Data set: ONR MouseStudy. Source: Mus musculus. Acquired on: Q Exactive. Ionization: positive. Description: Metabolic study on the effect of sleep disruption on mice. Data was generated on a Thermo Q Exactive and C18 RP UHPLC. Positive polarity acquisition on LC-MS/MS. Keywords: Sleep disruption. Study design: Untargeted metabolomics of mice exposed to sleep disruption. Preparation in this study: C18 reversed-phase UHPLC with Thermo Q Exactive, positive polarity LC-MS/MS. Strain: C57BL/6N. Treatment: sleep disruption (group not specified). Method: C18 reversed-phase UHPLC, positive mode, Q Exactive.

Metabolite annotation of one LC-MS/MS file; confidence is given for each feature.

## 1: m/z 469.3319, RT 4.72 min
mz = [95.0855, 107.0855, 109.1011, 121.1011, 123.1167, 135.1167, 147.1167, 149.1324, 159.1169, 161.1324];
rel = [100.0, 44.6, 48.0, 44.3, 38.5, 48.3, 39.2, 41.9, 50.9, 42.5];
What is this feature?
Composition C30H45O4+; not identified further. Likely class: Prenol lipids.
Peak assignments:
161.1324 = C12H17+
159.1169 = C12H15+
149.1324 = C11H17+
147.1167 = C11H15+
135.1167 = C10H15+
123.1167 = C9H15+
109.1011 = C8H13+
107.0855 = C8H11+
95.0855 = C7H11+

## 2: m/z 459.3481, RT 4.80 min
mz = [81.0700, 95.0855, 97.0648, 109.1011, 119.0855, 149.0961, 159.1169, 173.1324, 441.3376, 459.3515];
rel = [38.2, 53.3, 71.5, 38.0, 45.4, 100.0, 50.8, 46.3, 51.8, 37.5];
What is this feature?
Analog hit: Alisol B 23-acetate | CC(=O)OC(CC(C)C1=C2CC(O)C3C4(C)CCC(=O)C(C)(C)C4CCC3(C)C2(C)CC1)C1OC1(C)C | [M+H]+ | delta -56.0262 | -C3H4O. That gives C29H46O4 ([M+H]+). Treat the relationship as a lead only.
Peak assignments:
459.3515 = precursor
173.1324 = C13H17+
159.1169 = C12H15+
149.0961 = C10H13O+
119.0855 = C9H11+
109.1011 = C8H13+
97.0648 = C6H9O+
95.0855 = C7H11+
81.0700 = C6H9+

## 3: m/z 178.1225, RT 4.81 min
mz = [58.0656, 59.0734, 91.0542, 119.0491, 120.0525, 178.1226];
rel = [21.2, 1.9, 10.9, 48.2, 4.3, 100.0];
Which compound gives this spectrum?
Composition C11H16NO+; not identified further. Likely class: Benzene and substituted derivatives.
Candidates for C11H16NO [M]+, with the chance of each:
34% (3-formylphenyl)methyl-trimethylazanium, C[N+](C)(C)Cc1cccc(C=O)c1
27% (2-formylphenyl)methyl-trimethylazanium, C[N+](C)(C)Cc1ccccc1C=O
16% trimethyl(phenacyl)azanium, C[N+](C)(C)CC(=O)c1ccccc1
4% (4-formylphenyl)methyl-trimethylazanium, C[N+](C)(C)Cc1ccc(C=O)cc1
19% something else
Peak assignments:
178.1226 = precursor
119.0491 = C8H7O+ loss of C3H9N
91.0542 = C7H7+ loss of C4H9NO
58.0656 = C3H8N+

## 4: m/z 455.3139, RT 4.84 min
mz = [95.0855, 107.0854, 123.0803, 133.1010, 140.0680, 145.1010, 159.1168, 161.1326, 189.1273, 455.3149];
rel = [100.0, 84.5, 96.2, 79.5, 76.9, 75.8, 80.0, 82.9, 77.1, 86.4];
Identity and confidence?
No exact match. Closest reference: enoxolone, CC1(C(=O)O)CCC2(C)CCC3(C)C(=CC(=O)C4C5(C)CCC(O)C(C)(C)C5CCC43C)C2C1 ([M+H-H2O]+ 453.3363), shifted by +1.9793 (+O -CH2). Ion formula C29H43O4+. Treat the relationship as a lead only.
Peak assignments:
455.3149 = precursor
189.1273 = C13H17O+
161.1326 = C12H17+
159.1168 = C12H15+
145.1010 = C11H13+
123.0803 = C8H11O+
107.0854 = C8H11+
95.0855 = C7H11+

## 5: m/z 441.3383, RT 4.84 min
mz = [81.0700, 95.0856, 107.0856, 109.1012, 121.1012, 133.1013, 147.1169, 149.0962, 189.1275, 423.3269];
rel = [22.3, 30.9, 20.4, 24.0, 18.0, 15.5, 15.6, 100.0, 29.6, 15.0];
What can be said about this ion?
Level 3: related to the [M+H]+ ion of Enoxolone, CC1(C(=O)O)CCC2(C)CCC3(C)C(=C2C1)CC(=O)C1C2(C)CCC(O)C(C)(C)C2CCC13C, with -CH2O (-30.0106 Da). So [M+H]+ of C29H44O3. The scaffold is a hypothesis. May be an in-source fragment of 2.
Peak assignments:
423.3269 = C29H43O2+ loss of H2O
149.0962 = C10H13O+
147.1169 = C11H15+
109.1012 = C8H13+
107.0856 = C8H11+
95.0856 = C7H11+
81.0700 = C6H9+

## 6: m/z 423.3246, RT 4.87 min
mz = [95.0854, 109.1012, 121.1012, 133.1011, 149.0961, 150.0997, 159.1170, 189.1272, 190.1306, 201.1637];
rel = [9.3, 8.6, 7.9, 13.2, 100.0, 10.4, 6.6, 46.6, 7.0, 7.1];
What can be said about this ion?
Composition C29H43O2+; not identified further. Likely class: Prenol lipids.
Peak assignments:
201.1637 = C15H21+
189.1272 = C13H17O+
159.1170 = C12H15+
149.0961 = C10H13O+
109.1012 = C8H13+
95.0854 = C7H11+

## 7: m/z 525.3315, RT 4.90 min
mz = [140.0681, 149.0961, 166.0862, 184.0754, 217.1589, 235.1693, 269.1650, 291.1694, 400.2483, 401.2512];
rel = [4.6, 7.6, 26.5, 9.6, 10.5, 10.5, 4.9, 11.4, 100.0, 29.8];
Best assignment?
Not annotated.

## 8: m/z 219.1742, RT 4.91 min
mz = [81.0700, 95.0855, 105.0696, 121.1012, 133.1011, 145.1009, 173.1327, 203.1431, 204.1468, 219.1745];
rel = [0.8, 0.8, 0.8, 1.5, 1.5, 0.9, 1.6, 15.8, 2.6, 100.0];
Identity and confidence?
Composition C15H23O+; not identified further.
Peak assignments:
219.1745 = precursor
203.1431 = C14H19O+ loss of CH4
173.1327 = C13H17+ loss of C2H6O
145.1009 = C11H13+ loss of C4H10O
105.0696 = C8H9+
95.0855 = C7H11+
81.0700 = C6H9+

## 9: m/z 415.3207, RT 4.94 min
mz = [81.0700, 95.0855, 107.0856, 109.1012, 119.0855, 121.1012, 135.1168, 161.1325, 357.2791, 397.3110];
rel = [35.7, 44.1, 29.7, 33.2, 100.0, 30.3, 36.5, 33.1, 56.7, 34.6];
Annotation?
Composition C27H43O3+; not identified further. Likely class: Steroids and steroid derivatives.
Peak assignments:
397.3110 = C27H41O2+ loss of H2O
357.2791 = C24H37O2+ loss of C3H6O
161.1325 = C12H17+
135.1168 = C10H15+
119.0855 = C9H11+
109.1012 = C8H13+
107.0856 = C8H11+
95.0855 = C7H11+
81.0700 = C6H9+

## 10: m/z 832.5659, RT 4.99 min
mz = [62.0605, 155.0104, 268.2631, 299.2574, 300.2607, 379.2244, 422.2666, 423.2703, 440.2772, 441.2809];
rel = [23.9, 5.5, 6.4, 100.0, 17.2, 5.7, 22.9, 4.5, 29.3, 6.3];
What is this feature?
Unassigned.

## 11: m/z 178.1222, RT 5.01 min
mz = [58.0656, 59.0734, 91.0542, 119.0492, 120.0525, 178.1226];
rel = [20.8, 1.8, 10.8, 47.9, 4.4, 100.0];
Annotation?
Composition C11H16NO+; not identified further. Likely class: Benzene and substituted derivatives.
Candidates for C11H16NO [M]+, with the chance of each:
34% (3-formylphenyl)methyl-trimethylazanium, C[N+](C)(C)Cc1cccc(C=O)c1
27% (2-formylphenyl)methyl-trimethylazanium, C[N+](C)(C)Cc1ccccc1C=O
16% trimethyl(phenacyl)azanium, C[N+](C)(C)CC(=O)c1ccccc1
4% (4-formylphenyl)methyl-trimethylazanium, C[N+](C)(C)Cc1ccc(C=O)cc1
19% something else
Peak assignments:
178.1226 = precursor
119.0492 = C8H7O+ loss of C3H9N
91.0542 = C7H7+ loss of C4H9NO
58.0656 = C3H8N+

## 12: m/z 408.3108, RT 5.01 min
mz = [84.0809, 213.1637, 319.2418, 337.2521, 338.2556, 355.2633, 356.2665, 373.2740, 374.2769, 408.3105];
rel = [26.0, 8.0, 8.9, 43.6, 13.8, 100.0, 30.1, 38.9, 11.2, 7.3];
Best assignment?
Composition C24H42NO4+; not identified further.
Peak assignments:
408.3105 = precursor
373.2740 = C24H37O3+ loss of H2O + NH3
355.2633 = C24H35O2+ loss of 2 H2O + NH3
337.2521 = C24H33O+ loss of H9NO3
319.2418 = C24H31+ loss of H11NO4
213.1637 = C16H21+

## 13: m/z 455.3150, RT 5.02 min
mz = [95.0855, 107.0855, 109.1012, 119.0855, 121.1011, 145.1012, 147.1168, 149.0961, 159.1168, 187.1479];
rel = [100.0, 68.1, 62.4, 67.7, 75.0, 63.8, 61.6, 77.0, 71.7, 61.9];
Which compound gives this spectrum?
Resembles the [M+H-H2O]+ spectrum of enoxolone (CC1(C(=O)O)CCC2(C)CCC3(C)C(=CC(=O)C4C5(C)CCC(O)C(C)(C)C5CCC43C)C2C1, m/z 453.3363); the precursor differs by +O -CH2. Ion formula C29H43O4+. The formula is firmer than the structure.
Peak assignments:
187.1479 = C14H19+
159.1168 = C12H15+
149.0961 = C10H13O+
147.1168 = C11H15+
145.1012 = C11H13+
119.0855 = C9H11+
109.1012 = C8H13+
107.0855 = C8H11+
95.0855 = C7H11+

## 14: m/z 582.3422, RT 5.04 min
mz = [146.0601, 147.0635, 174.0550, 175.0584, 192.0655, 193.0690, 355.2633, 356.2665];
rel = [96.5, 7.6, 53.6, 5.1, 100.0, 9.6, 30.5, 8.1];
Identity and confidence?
Ion C34H48NO7+, likely [M+H]+ of C34H47NO7; structure open. Likely class: Steroids and steroid derivatives.
Candidates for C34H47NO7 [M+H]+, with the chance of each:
17% CC(CCC(=O)O)C1CCC2C3C(O)CC4CC(OC(=O)CC5C(=O)Nc6ccccc65)CCC4(C)C3CC(O)C12C (in silico)
83% something else
Peak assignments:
355.2633 = C24H35O2+
192.0655 = C10H10NO3+
174.0550 = C10H8NO2+
146.0601 = C9H8NO+

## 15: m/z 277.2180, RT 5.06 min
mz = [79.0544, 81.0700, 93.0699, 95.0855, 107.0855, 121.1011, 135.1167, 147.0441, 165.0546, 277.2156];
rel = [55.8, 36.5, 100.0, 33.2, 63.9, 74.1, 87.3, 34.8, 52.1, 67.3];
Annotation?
Composition C18H29O2+; not identified further.
Peak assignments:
277.2156 = precursor
135.1167 = C10H15+
107.0855 = C8H11+
95.0855 = C7H11+
93.0699 = C7H9+
81.0700 = C6H9+
79.0544 = C6H7+
